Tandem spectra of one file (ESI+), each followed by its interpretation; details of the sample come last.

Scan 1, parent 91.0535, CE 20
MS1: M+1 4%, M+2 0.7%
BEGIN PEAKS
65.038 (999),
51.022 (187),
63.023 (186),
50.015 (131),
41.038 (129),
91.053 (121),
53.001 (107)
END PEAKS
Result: Assigned ions: 65.038 C5H5+, 63.023 C5H3+, 51.022 C4H3+, 41.038 C3H5+. Ion formula C7H7+; adduct and structure open. (p = 0.99). RT 5.9 min.

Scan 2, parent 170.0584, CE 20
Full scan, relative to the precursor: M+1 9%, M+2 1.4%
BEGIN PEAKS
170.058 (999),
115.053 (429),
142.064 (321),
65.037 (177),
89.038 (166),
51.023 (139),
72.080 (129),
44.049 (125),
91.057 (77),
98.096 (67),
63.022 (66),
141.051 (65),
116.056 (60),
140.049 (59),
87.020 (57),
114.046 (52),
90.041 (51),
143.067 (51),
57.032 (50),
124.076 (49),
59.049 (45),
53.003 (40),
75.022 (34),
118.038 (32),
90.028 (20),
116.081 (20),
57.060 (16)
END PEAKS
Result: Ion formula C11H8NO+; adduct and structure open. May be an in-source fragment. (p = 0.94). RT 5.9 min.

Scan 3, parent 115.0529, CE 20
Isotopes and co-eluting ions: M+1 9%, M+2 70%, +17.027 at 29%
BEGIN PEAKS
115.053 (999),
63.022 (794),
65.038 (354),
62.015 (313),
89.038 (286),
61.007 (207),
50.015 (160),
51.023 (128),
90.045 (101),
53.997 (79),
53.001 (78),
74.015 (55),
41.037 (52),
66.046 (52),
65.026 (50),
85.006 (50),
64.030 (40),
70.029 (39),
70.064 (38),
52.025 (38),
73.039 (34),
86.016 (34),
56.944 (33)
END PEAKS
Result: Assigned ions: 65.038 C5H5+, 63.022 C5H3+. Ion formula C9H7+; adduct and structure open. (p = 0.97). RT 5.9 min.

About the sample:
Source: Homo sapiens
Acquired on: Bruker TIMS tof MS
Extract: FASP residue (concentrate)
Material: urine
Run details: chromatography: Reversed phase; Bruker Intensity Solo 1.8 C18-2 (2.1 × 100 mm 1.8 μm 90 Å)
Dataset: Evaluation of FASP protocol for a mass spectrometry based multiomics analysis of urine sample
